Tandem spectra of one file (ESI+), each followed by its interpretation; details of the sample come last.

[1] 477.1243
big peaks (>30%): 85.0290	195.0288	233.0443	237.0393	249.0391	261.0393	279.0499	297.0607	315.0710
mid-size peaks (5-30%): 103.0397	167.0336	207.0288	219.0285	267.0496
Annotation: Composition C19H25O14+; not identified further. Confidence 0.96. Observed at 1.9 min.
Peaks:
- 315.0710 C13H15O9+
- 297.0607 C13H13O8+
- 279.0499 C13H11O7+
- 267.0496 C12H11O7+
- 261.0393 C13H9O6+
- 249.0391 C12H9O6+
- 237.0393 C11H9O6+
- 233.0443 C12H9O5+
- 219.0285 C11H7O5+
- 207.0288 C10H7O5+
- 195.0288 C9H7O5+
- 167.0336 C8H7O4+
- 103.0397 C4H7O3+
- 85.0290 C4H5O2+

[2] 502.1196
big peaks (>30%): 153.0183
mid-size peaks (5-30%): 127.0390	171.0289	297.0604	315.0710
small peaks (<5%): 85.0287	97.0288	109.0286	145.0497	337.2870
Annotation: C20H20O14, seen as [M+NH4]+. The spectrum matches [3,4,5-trihydroxy-6-(3,4,5-trihydroxybenzoyl)oxyoxan-2-yl]methyl 3,4,5-trihydroxybenzoate, C1(O)C(COC(=O)c2cc(O)c(O)c(O)c2)OC(OC(=O)c2cc(O)c(O)c(O)c2)C(O)C1O (MSI level 2). Regioisomers cannot be ruled out by MS2. Belongs to Phenylpropanoids and polyketides / Tannins. Observed at 2.0 min.
Peaks:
- 315.0710 C13H15O9+
- 297.0604 C13H13O8+
- 171.0289 C7H7O5+
- 153.0183 C7H5O4+
- 145.0497 C6H9O4+
- 127.0390 C6H7O3+
- 109.0286 C6H5O2+
- 97.0288 C5H5O2+
- 85.0287 C4H5O2+

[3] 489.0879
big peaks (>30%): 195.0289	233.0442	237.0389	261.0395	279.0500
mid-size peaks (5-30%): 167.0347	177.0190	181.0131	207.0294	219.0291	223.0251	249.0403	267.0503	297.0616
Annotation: Best ion formula, uncertain: C19H21O15+. Confidence 0.85. Observed at 2.1 min.
Peaks:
- 297.0616 C13H13O8+
- 279.0500 C13H11O7+
- 267.0503 C12H11O7+
- 261.0395 C13H9O6+
- 249.0403 C12H9O6+
- 237.0389 C11H9O6+
- 233.0442 C12H9O5+
- 223.0251 C10H7O6+
- 219.0291 C11H7O5+
- 207.0294 C10H7O5+
- 195.0289 C9H7O5+
- 181.0131 C8H5O5+
- 177.0190 C9H5O4+
- 167.0347 C8H7O4+

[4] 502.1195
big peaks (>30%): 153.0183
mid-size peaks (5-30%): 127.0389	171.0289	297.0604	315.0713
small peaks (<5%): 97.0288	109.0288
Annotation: Neutral formula C20H20O14 ([M+NH4]+); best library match [3,4,5-trihydroxy-6-(3,4,5-trihydroxybenzoyl)oxyoxan-2-yl]methyl 3,4,5-trihydroxybenzoate, SMILES O=C(OCC1OC(OC(=O)c2cc(O)c(O)c(O)c2)C(O)C(O)C1O)c1cc(O)c(O)c(O)c1. No standard was run, so an isomer is possible. Compound class: Phenylpropanoids and polyketides > Tannins. Observed at 2.1 min.
Peaks:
- 315.0713 C13H15O9+
- 297.0604 C13H13O8+
- 171.0289 C7H7O5+
- 153.0183 C7H5O4+
- 127.0389 C6H7O3+
- 109.0288 C6H5O2+
- 97.0288 C5H5O2+

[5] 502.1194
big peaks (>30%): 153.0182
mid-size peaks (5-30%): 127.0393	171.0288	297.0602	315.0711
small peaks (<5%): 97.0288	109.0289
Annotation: [M+NH4]+, C20H20O14, O=C(OCC1OC(OC(=O)c2cc(O)c(O)c(O)c2)C(O)C(O)C1O)c1cc(O)c(O)c(O)c1, [3,4,5-trihydroxy-6-(3,4,5-trihydroxybenzoyl)oxyoxan-2-yl]methyl 3,4,5-trihydroxybenzoate [level 2] Isomers are not excluded. Compound class: Phenylpropanoids and polyketides > Tannins. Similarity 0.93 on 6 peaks. Observed at 2.1 min.
Peaks:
- 315.0711 C13H15O9+
- 297.0602 C13H13O8+
- 171.0288 C7H7O5+
- 153.0182 C7H5O4+
- 127.0393 C6H7O3+
- 109.0289 C6H5O2+
- 97.0288 C5H5O2+

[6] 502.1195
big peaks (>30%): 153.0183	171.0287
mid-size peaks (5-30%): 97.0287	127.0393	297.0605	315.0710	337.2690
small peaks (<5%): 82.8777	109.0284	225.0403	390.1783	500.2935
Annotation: [M+NH4]+, C20H20O14, O=C(OCC1OC(OC(=O)c2cc(O)c(O)c(O)c2)C(O)C(O)C1O)c1cc(O)c(O)c(O)c1, [3,4,5-trihydroxy-6-(3,4,5-trihydroxybenzoyl)oxyoxan-2-yl]methyl 3,4,5-trihydroxybenzoate [level 2] No standard was run, so an isomer is possible. (Tannins). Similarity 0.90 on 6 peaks. Observed at 2.1 min.
Peaks:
- 315.0710 C13H15O9+
- 297.0605 C13H13O8+
- 171.0287 C7H7O5+
- 153.0183 C7H5O4+
- 127.0393 C6H7O3+
- 97.0287 C5H5O2+

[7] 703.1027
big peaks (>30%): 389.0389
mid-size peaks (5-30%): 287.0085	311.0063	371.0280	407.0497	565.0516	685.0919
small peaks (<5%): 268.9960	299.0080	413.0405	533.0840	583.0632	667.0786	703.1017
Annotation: Formula C24H28ClFN2O19 ([M+H]+), rings plus double bonds: 11. No structure assigned. Observed at 2.3 min.
Peaks:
- 703.1017 C24H29ClFN2O19+ (precursor)
- 685.0919 C24H27ClFN2O18+ loss of H2O

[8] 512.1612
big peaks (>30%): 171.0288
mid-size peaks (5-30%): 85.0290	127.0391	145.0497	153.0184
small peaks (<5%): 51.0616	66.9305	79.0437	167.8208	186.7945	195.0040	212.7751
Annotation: Likely formula C19H26O15 ([M+NH4]+, ion C19H30NO15+). Confidence 0.97. Observed at 2.3 min.
Peaks:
- 171.0288 C7H7O5+
- 153.0184 C7H5O4+
- 145.0497 C6H9O4+
- 127.0391 C6H7O3+
- 85.0290 C4H5O2+

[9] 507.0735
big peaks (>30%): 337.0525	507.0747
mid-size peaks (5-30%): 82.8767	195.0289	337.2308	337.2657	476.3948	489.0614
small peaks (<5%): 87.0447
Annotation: Composition C20H20NaO14+; not identified further. Confidence 0.94. Observed at 2.3 min.
Peaks:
- 507.0747 C20H20NaO14+ (precursor)
- 337.0525 C13H14NaO9+
- 195.0289 C9H7O5+
- 87.0447 C4H7O2+

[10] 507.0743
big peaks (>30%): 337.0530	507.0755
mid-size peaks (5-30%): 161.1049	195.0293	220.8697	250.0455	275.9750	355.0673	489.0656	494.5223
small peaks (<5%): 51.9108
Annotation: Composition C20H20NaO14+; not identified further. Confidence 0.94. Observed at 2.3 min.
Peaks:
- 507.0755 C20H20NaO14+ (precursor)
- 489.0656 C20H18NaO13+ loss of H2O
- 355.0673 C15H15O10+
- 337.0530 C13H14NaO9+
- 195.0293 C9H7O5+

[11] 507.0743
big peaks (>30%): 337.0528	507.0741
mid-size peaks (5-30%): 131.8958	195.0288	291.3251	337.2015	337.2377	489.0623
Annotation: Composition C20H20NaO14+; not identified further. Confidence 0.94. Observed at 2.4 min.
Peaks:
- 507.0741 C20H20NaO14+ (precursor)
- 489.0623 C20H18NaO13+ loss of H2O
- 337.0528 C13H14NaO9+
- 195.0288 C9H7O5+

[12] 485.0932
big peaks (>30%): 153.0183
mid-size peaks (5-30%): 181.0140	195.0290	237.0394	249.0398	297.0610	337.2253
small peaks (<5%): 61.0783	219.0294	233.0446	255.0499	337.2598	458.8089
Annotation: Likely formula C20H20O14 ([M+H]+, ion C20H21O14+). Confidence 0.95. Observed at 2.4 min.
Candidates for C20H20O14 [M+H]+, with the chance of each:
- 8% O=C(C(=O)C(O)(C(=O)c1cc(O)c(O)c(O)c1)C(O)C(O)C(O)CO)c1cc(O)c(O)c(O)c1
- 7% O=C(C(=O)C(O)C(O)(C(=O)c1cc(O)c(O)c(O)c1)C(O)C(O)CO)c1cc(O)c(O)c(O)c1
- 5% O=C(c1cc(O)c(O)c(O)c1)C1(O)C(O)OC(CO)C(O)C1(O)C(=O)c1cc(O)c(O)c(O)c1
- 5% O=C(C(=O)C(O)C(O)C(O)C(O)C(O)C(=O)c1cc(O)c(O)c(O)c1)c1cc(O)c(O)c(O)c1
- 75% something else
Peaks:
- 297.0610 C13H13O8+
- 249.0398 C12H9O6+
- 237.0394 C11H9O6+
- 233.0446 C12H9O5+
- 219.0294 C11H7O5+
- 195.0290 C9H7O5+
- 181.0140 C8H5O5+
- 153.0183 C7H5O4+

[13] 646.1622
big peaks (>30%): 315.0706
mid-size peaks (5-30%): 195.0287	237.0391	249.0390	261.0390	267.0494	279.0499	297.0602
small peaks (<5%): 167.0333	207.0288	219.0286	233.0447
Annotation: Composition C26H32NO18+; not identified further. Confidence 0.98. Observed at 2.5 min.
Peaks:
- 315.0706 C13H15O9+
- 297.0602 C13H13O8+
- 279.0499 C13H11O7+
- 267.0494 C12H11O7+
- 261.0390 C13H9O6+
- 249.0390 C12H9O6+
- 237.0391 C11H9O6+
- 233.0447 C12H9O5+
- 195.0287 C9H7O5+

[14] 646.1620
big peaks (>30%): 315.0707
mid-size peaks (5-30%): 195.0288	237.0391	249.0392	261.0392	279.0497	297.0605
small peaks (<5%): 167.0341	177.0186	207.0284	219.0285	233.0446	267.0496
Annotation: Composition C26H32NO18+; not identified further. Confidence 0.98. Observed at 2.5 min.
Peaks:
- 315.0707 C13H15O9+
- 297.0605 C13H13O8+
- 279.0497 C13H11O7+
- 267.0496 C12H11O7+
- 261.0392 C13H9O6+
- 249.0392 C12H9O6+
- 237.0391 C11H9O6+
- 195.0288 C9H7O5+

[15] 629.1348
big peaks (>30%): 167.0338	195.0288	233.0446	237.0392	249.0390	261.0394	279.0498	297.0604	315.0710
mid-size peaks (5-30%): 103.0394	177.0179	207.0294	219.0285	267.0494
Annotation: Composition C26H29O18+; not identified further. Confidence 0.99. Observed at 2.5 min.
Peaks:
- 315.0710 C13H15O9+
- 297.0604 C13H13O8+
- 279.0498 C13H11O7+
- 267.0494 C12H11O7+
- 261.0394 C13H9O6+
- 249.0390 C12H9O6+
- 237.0392 C11H9O6+
- 233.0446 C12H9O5+
- 219.0285 C11H7O5+
- 207.0294 C10H7O5+
- 195.0288 C9H7O5+
- 177.0179 C9H5O4+
- 167.0338 C8H7O4+
- 103.0394 C4H7O3+

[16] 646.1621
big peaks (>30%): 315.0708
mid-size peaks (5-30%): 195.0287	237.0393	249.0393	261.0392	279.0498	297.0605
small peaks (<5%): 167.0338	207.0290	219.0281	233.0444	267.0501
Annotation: Composition C26H32NO18+; not identified further. Confidence 0.98. Observed at 2.5 min.
Peaks:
- 315.0708 C13H15O9+
- 297.0605 C13H13O8+
- 279.0498 C13H11O7+
- 267.0501 C12H11O7+
- 261.0392 C13H9O6+
- 249.0393 C12H9O6+
- 237.0393 C11H9O6+
- 195.0287 C9H7O5+

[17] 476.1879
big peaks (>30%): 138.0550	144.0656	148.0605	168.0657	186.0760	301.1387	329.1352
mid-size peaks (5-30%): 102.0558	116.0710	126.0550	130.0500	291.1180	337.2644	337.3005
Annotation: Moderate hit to (anNAM)-Ae, CC(=O)NC1C2OCC(O2)C(O)C1OC(C)C(=O)NC(C)C(=O)NC(CCC(=O)O)C(=O)O; C19H29N3O11 as [M+H]+. The formula is firmer than the structure. Class: Organic acids and derivatives / Carboxylic acids and derivatives. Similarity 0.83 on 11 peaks. Observed at 3.1 min.
Peaks:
- 329.1352 C14H21N2O7+
- 301.1387 C13H21N2O6+
- 186.0760 C8H12NO4+
- 168.0657 C8H10NO3+
- 148.0605 C5H10NO4+
- 144.0656 C6H10NO3+
- 138.0550 C7H8NO2+
- 130.0500 C5H8NO3+
- 126.0550 C6H8NO2+
- 116.0710 C5H10NO2+
- 102.0558 C4H8NO2+

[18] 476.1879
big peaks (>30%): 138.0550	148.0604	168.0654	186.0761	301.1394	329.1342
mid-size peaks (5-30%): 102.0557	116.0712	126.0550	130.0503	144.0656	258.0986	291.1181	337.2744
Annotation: [M+H]+, C19H29N3O11, CC(=O)NC1C2OCC(O2)C(O)C1OC(C)C(=O)NC(C)C(=O)NC(CCC(=O)O)C(=O)O, (anNAM)-Ae [level 2]. (Organic acids and derivatives > Carboxylic acids and derivatives). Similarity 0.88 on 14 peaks. Observed at 3.1 min.
Peaks:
- 329.1342 C14H21N2O7+
- 301.1394 C13H21N2O6+
- 258.0986 C11H16NO6+
- 186.0761 C8H12NO4+
- 168.0654 C8H10NO3+
- 148.0604 C5H10NO4+
- 144.0656 C6H10NO3+
- 138.0550 C7H8NO2+
- 130.0503 C5H8NO3+
- 126.0550 C6H8NO2+
- 116.0712 C5H10NO2+
- 102.0557 C4H8NO2+

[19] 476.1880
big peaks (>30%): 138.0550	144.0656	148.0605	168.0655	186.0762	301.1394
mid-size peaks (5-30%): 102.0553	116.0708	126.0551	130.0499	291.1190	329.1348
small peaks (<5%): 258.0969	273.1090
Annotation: [M+H]+ of (anNAM)-Ae (C19H29N3O11); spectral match. CC(=O)NC1C2OCC(O2)C(O)C1OC(C)C(=O)NC(C)C(=O)NC(CCC(=O)O)C(=O)O. Belongs to Carboxylic acids and derivatives. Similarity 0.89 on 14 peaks. Observed at 3.1 min.
Peaks:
- 329.1348 C14H21N2O7+
- 301.1394 C13H21N2O6+
- 258.0969 C11H16NO6+
- 186.0762 C8H12NO4+
- 168.0655 C8H10NO3+
- 148.0605 C5H10NO4+
- 144.0656 C6H10NO3+
- 138.0550 C7H8NO2+
- 130.0499 C5H8NO3+
- 126.0551 C6H8NO2+
- 116.0708 C5H10NO2+
- 102.0553 C4H8NO2+

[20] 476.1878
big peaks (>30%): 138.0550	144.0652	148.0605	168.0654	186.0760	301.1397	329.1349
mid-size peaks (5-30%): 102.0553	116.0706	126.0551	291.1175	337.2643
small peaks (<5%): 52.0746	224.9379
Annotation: Formula C19H29N3O11, ion [M+H]+. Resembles (anNAM)-Ae (CC(=O)NC1C2OCC(O2)C(O)C1OC(C)C(=O)NC(C)C(=O)NC(CCC(=O)O)C(=O)O) but not peak for peak; possibly an isomer. Compound class: Carboxylic acids and derivatives. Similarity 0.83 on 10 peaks. Observed at 3.1 min.
Peaks:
- 329.1349 C14H21N2O7+
- 301.1397 C13H21N2O6+
- 186.0760 C8H12NO4+
- 168.0654 C8H10NO3+
- 148.0605 C5H10NO4+
- 144.0652 C6H10NO3+
- 138.0550 C7H8NO2+
- 126.0551 C6H8NO2+
- 116.0706 C5H10NO2+
- 102.0553 C4H8NO2+

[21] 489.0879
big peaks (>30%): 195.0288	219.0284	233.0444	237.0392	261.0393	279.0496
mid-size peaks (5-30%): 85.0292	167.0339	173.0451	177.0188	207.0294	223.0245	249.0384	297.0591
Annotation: Best ion formula, uncertain: C19H21O15+. Confidence 0.85. Observed at 3.2 min.
Peaks:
- 279.0496 C13H11O7+
- 261.0393 C13H9O6+
- 249.0384 C12H9O6+
- 237.0392 C11H9O6+
- 233.0444 C12H9O5+
- 223.0245 C10H7O6+
- 219.0284 C11H7O5+
- 207.0294 C10H7O5+
- 195.0288 C9H7O5+
- 177.0188 C9H5O4+
- 173.0451 C7H9O5+
- 167.0339 C8H7O4+
- 85.0292 C4H5O2+

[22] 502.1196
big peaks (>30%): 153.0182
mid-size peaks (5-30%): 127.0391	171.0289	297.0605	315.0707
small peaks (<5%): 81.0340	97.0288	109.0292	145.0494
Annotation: Putatively [3,4,5-trihydroxy-6-(3,4,5-trihydroxybenzoyl)oxyoxan-2-yl]methyl 3,4,5-trihydroxybenzoate (C20H20O14, [M+NH4]+): c1c(C(=O)OCC2OC(OC(=O)c3cc(O)c(O)c(O)c3)C(O)C(O)C2O)cc(O)c(O)c1O Isomers are not excluded. (Tannins). Observed at 3.4 min.
Peaks:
- 315.0707 C13H15O9+
- 297.0605 C13H13O8+
- 171.0289 C7H7O5+
- 153.0182 C7H5O4+
- 145.0494 C6H9O4+
- 127.0391 C6H7O3+
- 109.0292 C6H5O2+
- 97.0288 C5H5O2+
- 81.0340 C5H5O+

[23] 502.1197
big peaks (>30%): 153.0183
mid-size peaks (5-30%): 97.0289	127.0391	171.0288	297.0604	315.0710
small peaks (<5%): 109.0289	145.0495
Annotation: [3,4,5-trihydroxy-6-(3,4,5-trihydroxybenzoyl)oxyoxan-2-yl]methyl 3,4,5-trihydroxybenzoate, C20H20O14, [M+NH4]+, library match (level 2). SMILES O=C(OCC1OC(OC(=O)c2cc(O)c(O)c(O)c2)C(O)C(O)C1O)c1cc(O)c(O)c(O)c1 A positional isomer or stereoisomer could give the same spectrum. Compound class: Phenylpropanoids and polyketides > Tannins. Observed at 3.5 min.
Peaks:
- 315.0710 C13H15O9+
- 297.0604 C13H13O8+
- 171.0288 C7H7O5+
- 153.0183 C7H5O4+
- 145.0495 C6H9O4+
- 127.0391 C6H7O3+
- 109.0289 C6H5O2+
- 97.0289 C5H5O2+

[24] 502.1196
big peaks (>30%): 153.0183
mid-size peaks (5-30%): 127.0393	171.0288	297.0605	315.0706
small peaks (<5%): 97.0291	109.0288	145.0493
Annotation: [M+NH4]+, C20H20O14, O=C(OCC1OC(OC(=O)c2cc(O)c(O)c(O)c2)C(O)C(O)C1O)c1cc(O)c(O)c(O)c1, [3,4,5-trihydroxy-6-(3,4,5-trihydroxybenzoyl)oxyoxan-2-yl]methyl 3,4,5-trihydroxybenzoate [level 2] Stereochemistry is not determined. Compound class: Tannins. Observed at 3.5 min.
Peaks:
- 315.0706 C13H15O9+
- 297.0605 C13H13O8+
- 171.0288 C7H7O5+
- 153.0183 C7H5O4+
- 145.0493 C6H9O4+
- 127.0393 C6H7O3+
- 109.0288 C6H5O2+
- 97.0291 C5H5O2+

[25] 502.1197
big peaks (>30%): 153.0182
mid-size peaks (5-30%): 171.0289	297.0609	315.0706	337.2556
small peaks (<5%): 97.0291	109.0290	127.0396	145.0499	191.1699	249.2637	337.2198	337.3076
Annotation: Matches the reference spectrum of [3,4,5-trihydroxy-6-(3,4,5-trihydroxybenzoyl)oxyoxan-2-yl]methyl 3,4,5-trihydroxybenzoate. Formula C20H20O14, ion [M+NH4]+, structure O=C(OCC1OC(OC(=O)c2cc(O)c(O)c(O)c2)C(O)C(O)C1O)c1cc(O)c(O)c(O)c1. Stereochemistry is not determined. Class: Phenylpropanoids and polyketides / Tannins. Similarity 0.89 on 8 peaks. Observed at 3.5 min.
Peaks:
- 315.0706 C13H15O9+
- 297.0609 C13H13O8+
- 171.0289 C7H7O5+
- 153.0182 C7H5O4+
- 145.0499 C6H9O4+
- 127.0396 C6H7O3+
- 109.0290 C6H5O2+
- 97.0291 C5H5O2+

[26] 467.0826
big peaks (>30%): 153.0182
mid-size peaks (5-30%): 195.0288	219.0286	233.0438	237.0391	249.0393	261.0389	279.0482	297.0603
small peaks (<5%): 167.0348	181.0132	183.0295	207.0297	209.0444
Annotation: Composition C20H19O13+; not identified further. Confidence 1.00. Observed at 3.7 min.
Peaks:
- 297.0603 C13H13O8+
- 261.0389 C13H9O6+
- 249.0393 C12H9O6+
- 237.0391 C11H9O6+
- 233.0438 C12H9O5+
- 219.0286 C11H7O5+
- 209.0444 C10H9O5+
- 195.0288 C9H7O5+
- 181.0132 C8H5O5+
- 153.0182 C7H5O4+

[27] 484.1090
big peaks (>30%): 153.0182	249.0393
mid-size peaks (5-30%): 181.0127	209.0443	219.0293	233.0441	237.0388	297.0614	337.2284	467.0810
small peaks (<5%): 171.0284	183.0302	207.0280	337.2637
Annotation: Likely formula C20H18O13 ([M+NH4]+, ion C20H22NO13+). Confidence 0.95. Observed at 3.8 min.
Candidates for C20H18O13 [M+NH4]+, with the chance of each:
- 50% O=C(OC1C(O)C(CO)OC2c3c(cc(O)c(O)c3O)C(=O)OC21)c1cc(O)c(O)c(O)c1
- 3% O=C(OC1C(CO)OC2c3c(cc(O)c(O)c3O)C(=O)OC2C1O)c1cc(O)c(O)c(O)c1 (in silico)
- 47% something else
Peaks:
- 467.0810 C20H19O13+ loss of NH3
- 297.0614 C13H13O8+
- 249.0393 C12H9O6+
- 237.0388 C11H9O6+
- 233.0441 C12H9O5+
- 219.0293 C11H7O5+
- 209.0443 C10H9O5+
- 207.0280 C10H7O5+
- 181.0127 C8H5O5+
- 153.0182 C7H5O4+

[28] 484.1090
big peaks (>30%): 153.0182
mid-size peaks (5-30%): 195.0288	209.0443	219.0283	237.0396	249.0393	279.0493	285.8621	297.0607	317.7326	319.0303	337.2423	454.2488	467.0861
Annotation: Likely formula C20H18O13 ([M+NH4]+, ion C20H22NO13+). Confidence 0.92. Observed at 3.8 min.
Candidates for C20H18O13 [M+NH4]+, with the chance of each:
- 50% O=C(OC1C(O)C(CO)OC2c3c(cc(O)c(O)c3O)C(=O)OC21)c1cc(O)c(O)c(O)c1
- 3% O=C(OC1C(CO)OC2c3c(cc(O)c(O)c3O)C(=O)OC2C1O)c1cc(O)c(O)c(O)c1 (in silico)
- 47% something else
Peaks:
- 319.0303 C11H11O11+
- 297.0607 C13H13O8+
- 279.0493 C13H11O7+
- 249.0393 C12H9O6+
- 237.0396 C11H9O6+
- 219.0283 C11H7O5+
- 209.0443 C10H9O5+
- 195.0288 C9H7O5+
- 153.0182 C7H5O4+

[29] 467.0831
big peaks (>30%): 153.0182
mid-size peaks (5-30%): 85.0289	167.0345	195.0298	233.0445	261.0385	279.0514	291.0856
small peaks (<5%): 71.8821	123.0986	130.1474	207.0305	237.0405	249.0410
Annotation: Composition C20H19O13+; not identified further. Confidence 0.95. Observed at 3.9 min.
Candidates, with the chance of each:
- 13% O=C(c1cc(O)c(O)c(O)c1)C1(O)C(O)OC(CO)C(O)C1(O)C(=O)c1cc(O)c(O)c(O)c1 as [M+H-H2O]+
- 10% O=C(OCC1OC2c3c(cc(O)c(O)c3O)C(=O)OC2C(O)C1O)c1cc(O)c(O)c(O)c1 as [M+H]+
- 5% O=C(OCC1OC(O)(C(=O)c2cc(O)c(O)c(O)c2)C(O)C(O)C1O)c1cc(O)c(O)c(O)c1 as [M+H-H2O]+
- 5% O=C(OC1C(O)C(CO)OC2c3c(cc(O)c(O)c3O)C(=O)OC21)c1cc(O)c(O)c(O)c1 as [M+H]+
- 4% O=C(c1cc(O)c(O)c(O)c1)C1(O)OC(CO)C(O)C(O)C1(O)C(=O)c1cc(O)c(O)c(O)c1 as [M+H-H2O]+
- 63% something else
Peaks:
- 291.0856 C15H15O6+
- 279.0514 C13H11O7+
- 261.0385 C13H9O6+
- 233.0445 C12H9O5+
- 195.0298 C9H7O5+
- 167.0345 C8H7O4+
- 153.0182 C7H5O4+
- 85.0289 C4H5O2+

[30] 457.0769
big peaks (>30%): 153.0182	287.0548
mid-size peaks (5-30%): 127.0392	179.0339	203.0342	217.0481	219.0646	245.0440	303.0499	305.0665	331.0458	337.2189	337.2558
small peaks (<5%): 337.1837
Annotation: Composition C22H17O11+; not identified further. Confidence 0.98. Observed at 4.0 min.
Peaks:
- 331.0458 C16H11O8+
- 305.0665 C15H13O7+
- 303.0499 C15H11O7+
- 287.0548 C15H11O6+
- 245.0440 C13H9O5+
- 219.0646 C12H11O4+
- 203.0342 C11H7O4+
- 179.0339 C9H7O4+
- 153.0182 C7H5O4+
- 127.0392 C6H7O3+

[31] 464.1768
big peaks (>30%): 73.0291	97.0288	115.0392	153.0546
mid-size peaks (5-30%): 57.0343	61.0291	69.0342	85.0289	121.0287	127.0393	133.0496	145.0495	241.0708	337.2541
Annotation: [M+NH4]+, C19H26O12, COC(=O)c1ccccc1OC1OC(COC2OCC(O)C(O)C2O)C(O)C(O)C1O, Gaultherin [level 2] Isomers are not excluded. Class: Organic oxygen compounds / Organooxygen compounds. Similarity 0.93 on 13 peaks. Observed at 4.0 min.
Peaks:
- 241.0708 C11H13O6+
- 153.0546 C8H9O3+
- 145.0495 C6H9O4+
- 133.0496 C5H9O4+
- 127.0393 C6H7O3+
- 121.0287 C7H5O2+
- 115.0392 C5H7O3+
- 97.0288 C5H5O2+
- 85.0289 C4H5O2+
- 73.0291 C3H5O2+
- 69.0342 C4H5O+
- 61.0291 C2H5O2+
- 57.0343 C3H5O+

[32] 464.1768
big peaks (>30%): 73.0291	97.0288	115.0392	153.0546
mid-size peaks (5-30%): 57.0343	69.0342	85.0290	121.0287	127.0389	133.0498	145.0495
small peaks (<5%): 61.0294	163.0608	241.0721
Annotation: Level 2: Gaultherin | C19H26O12 | [M+NH4]+ | C(OC1OCC(O)C(O)C1O)C1OC(Oc2ccccc2C(=O)OC)C(O)C(O)C1O A positional isomer or stereoisomer could give the same spectrum. (Organic oxygen compounds / Organooxygen compounds). Observed at 4.0 min.
Peaks:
- 241.0721 C11H13O6+
- 163.0608 C6H11O5+
- 153.0546 C8H9O3+
- 145.0495 C6H9O4+
- 133.0498 C5H9O4+
- 127.0389 C6H7O3+
- 121.0287 C7H5O2+
- 115.0392 C5H7O3+
- 97.0288 C5H5O2+
- 85.0290 C4H5O2+
- 73.0291 C3H5O2+
- 69.0342 C4H5O+
- 61.0294 C2H5O2+
- 57.0343 C3H5O+

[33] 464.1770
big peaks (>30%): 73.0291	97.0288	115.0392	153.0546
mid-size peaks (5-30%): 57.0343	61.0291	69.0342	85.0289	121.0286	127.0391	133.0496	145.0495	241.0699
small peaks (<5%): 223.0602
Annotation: Neutral formula C19H26O12 ([M+NH4]+); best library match Gaultherin, SMILES COC(=O)c1ccccc1OC1OC(COC2OCC(O)C(O)C2O)C(O)C(O)C1O. Regioisomers cannot be ruled out by MS2. Belongs to Organic oxygen compounds > Organooxygen compounds. Observed at 4.0 min.
Peaks:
- 241.0699 C11H13O6+
- 223.0602 C11H11O5+
- 153.0546 C8H9O3+
- 145.0495 C6H9O4+
- 133.0496 C5H9O4+
- 127.0391 C6H7O3+
- 121.0286 C7H5O2+
- 115.0392 C5H7O3+
- 97.0288 C5H5O2+
- 85.0289 C4H5O2+
- 73.0291 C3H5O2+
- 69.0342 C4H5O+
- 61.0291 C2H5O2+
- 57.0343 C3H5O+

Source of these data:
Sample origin: Ardisia crenata
MS platform: Orbitrap Fusion
Material: leaf
Setting: botanical garden, adult live plants
Project: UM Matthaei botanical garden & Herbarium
